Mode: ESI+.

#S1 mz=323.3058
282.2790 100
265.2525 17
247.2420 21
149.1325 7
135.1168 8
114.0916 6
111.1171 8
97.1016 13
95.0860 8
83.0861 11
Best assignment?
The ion is C20H39N2O+. Another ion of the same compound would help confirm this. Confidence 0.90. RT = 21.9 min.
Peak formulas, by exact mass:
282.2790 = C18H36NO+ loss of C2H3N
265.2525 = C18H33O+ loss of C2H6N2
247.2420 = C18H31+ loss of C2H8N2O
149.1325 = C11H17+ loss of C9H22N2O
135.1168 = C10H15+ loss of C10H24N2O
114.0916 = C6H12NO+
111.1171 = C8H15+
97.1016 = C7H13+
95.0860 = C7H11+
83.0861 = C6H11+

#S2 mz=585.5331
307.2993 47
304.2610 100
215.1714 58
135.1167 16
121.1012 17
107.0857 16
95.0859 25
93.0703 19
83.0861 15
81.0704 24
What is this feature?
The ion is C36H70N2NaO2+. Another ion of the same compound would help confirm this. Confidence 0.93. RT = 22.1 min.
Peak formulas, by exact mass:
307.2993 = C21H39O+
304.2610 = C18H35NNaO+
135.1167 = C10H15+
121.1012 = C9H13+
107.0857 = C8H11+
95.0859 = C7H11+
93.0703 = C7H9+
83.0861 = C6H11+
81.0704 = C6H9+

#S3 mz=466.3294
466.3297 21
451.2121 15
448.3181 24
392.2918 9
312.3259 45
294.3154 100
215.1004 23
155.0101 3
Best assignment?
Ion C23H49NO6P+, likely [M+H]+ of C23H48NO6P; structure open. Confidence 0.95. RT = 21.9 min.
Peak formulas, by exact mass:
466.3297 = C23H49NO6P+ precursor
448.3181 = C23H47NO5P+ loss of H2O
392.2918 = C20H43NO4P+ loss of C3H6O2
312.3259 = C20H42NO+ loss of C3H7O5P
294.3154 = C20H40N+ loss of C3H9O6P

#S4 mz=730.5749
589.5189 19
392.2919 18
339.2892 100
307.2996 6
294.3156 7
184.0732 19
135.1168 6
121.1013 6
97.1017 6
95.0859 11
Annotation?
The ion is C41H81NO7P+. Likely class: Glycerophospholipids. Confidence 1.00. RT = 22.6 min.
Peak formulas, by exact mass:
589.5189 = C38H69O4+ loss of C3H12NO3P
392.2919 = C20H43NO4P+
339.2892 = C21H39O3+
307.2996 = C21H39O+
294.3156 = C20H40N+
184.0732 = C5H15NO4P+
135.1168 = C10H15+
121.1013 = C9H13+
97.1017 = C7H13+
95.0859 = C7H11+

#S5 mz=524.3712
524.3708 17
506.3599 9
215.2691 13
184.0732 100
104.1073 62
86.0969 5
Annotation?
lysophosphatidylcholine; LPC 18:0; C26H54NO7P; [M+H]+. RT = 22.2 min.
Peak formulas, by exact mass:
524.3708 = C26H55NO7P+ precursor
506.3599 = C26H53NO6P+ loss of H2O
184.0732 = C5H15NO4P+
104.1073 = C5H14NO+
86.0969 = C5H12N+

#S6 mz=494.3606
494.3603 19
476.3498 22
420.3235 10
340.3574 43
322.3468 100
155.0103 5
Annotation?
Lipid LPE O-20:1 (C25H52NO6P, [M+H]+); chains and positions are not fixed. Confidence 0.91. RT = 22.5 min.
Peak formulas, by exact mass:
494.3603 = C25H53NO6P+ precursor
476.3498 = C25H51NO5P+ loss of H2O
420.3235 = C22H47NO4P+ loss of C3H6O2
340.3574 = C22H46NO+ loss of C3H7O5P
322.3468 = C22H44N+ loss of C3H9O6P
155.0103 = C3H8O5P+

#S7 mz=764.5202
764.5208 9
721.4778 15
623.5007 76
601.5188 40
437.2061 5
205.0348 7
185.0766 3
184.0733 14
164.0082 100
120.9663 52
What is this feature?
The ion is C41H76NNaO8P+. Likely class: Glycerophospholipids. Confidence 0.97. RT = 22.7 min.
Peak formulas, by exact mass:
764.5208 = C41H76NNaO8P+ precursor
721.4778 = C39H71NaO8P+ loss of C2H5N
623.5007 = C39H68NaO4+ loss of C2H8NO4P
437.2061 = C21H35NaO6P+
164.0082 = C2H8NNaO4P+

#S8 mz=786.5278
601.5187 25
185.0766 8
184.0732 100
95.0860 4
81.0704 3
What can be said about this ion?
Ion C42H77NO10P+, likely [M+H]+ of C42H76NO10P; structure open. Likely class: Glycerophospholipids. Confidence 0.97. RT = 22.5 min.
Peak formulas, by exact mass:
601.5187 = C39H69O4+ loss of C3H8NO6P
184.0732 = C5H15NO4P+
95.0860 = C7H11+

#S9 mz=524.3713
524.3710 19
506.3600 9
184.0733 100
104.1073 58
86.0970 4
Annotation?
LPC 18:0, C26H54NO7P, [M+H]+; lysophosphatidylcholine by its class-specific fragments. RT = 22.7 min.
Peak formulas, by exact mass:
524.3710 = C26H55NO7P+ precursor
506.3600 = C26H53NO6P+ loss of H2O
184.0733 = C5H15NO4P+
104.1073 = C5H14NO+
86.0970 = C5H12N+

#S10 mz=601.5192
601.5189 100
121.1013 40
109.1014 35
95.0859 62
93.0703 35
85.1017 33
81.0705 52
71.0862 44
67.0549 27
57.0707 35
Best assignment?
The ion is C39H69O4+. Likely class: Glycerolipids. Confidence 1.00. Possibly an in-source product of S7. RT = 22.7 min.
Peak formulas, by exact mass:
601.5189 = C39H69O4+ precursor
121.1013 = C9H13+
109.1014 = C8H13+
95.0859 = C7H11+
93.0703 = C7H9+
85.1017 = C6H13+
81.0705 = C6H9+
71.0862 = C5H11+
67.0549 = C5H7+
57.0707 = C4H9+

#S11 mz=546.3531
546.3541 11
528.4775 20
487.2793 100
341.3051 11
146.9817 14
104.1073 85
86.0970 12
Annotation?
[M+Na]+ of LPC 18:0, C26H54NO7P; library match, given at the level the spectrum supports. Class: lysophosphatidylcholine. RT = 22.1 min.
Peak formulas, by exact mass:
546.3541 = C26H54NNaO7P+ precursor
487.2793 = C23H45NaO7P+ loss of C3H9N
341.3051 = C21H41O3+
146.9817 = C2H5NaO4P+
104.1073 = C5H14NO+
86.0970 = C5H12N+

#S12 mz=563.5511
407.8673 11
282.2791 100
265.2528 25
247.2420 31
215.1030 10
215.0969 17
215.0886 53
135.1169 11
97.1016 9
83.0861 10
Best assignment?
The ion is C36H71N2O2+. Likely class: Fatty Acyls. Confidence 1.00. RT = 22.0 min.
Peak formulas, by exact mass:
282.2791 = C18H36NO+
265.2528 = C18H33O+
247.2420 = C18H31+
135.1169 = C10H15+
97.1016 = C7H13+
83.0861 = C6H11+

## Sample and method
Organism or sample type: Euploea core
Instrument: Q Exactive
Study design: Untargeted metabolomics of a gut segment (midgut, MG1) from the butterfly Euploea core.
Data set: Euploeacore ECMG1gutsegment untargeted mzxml
MassIVE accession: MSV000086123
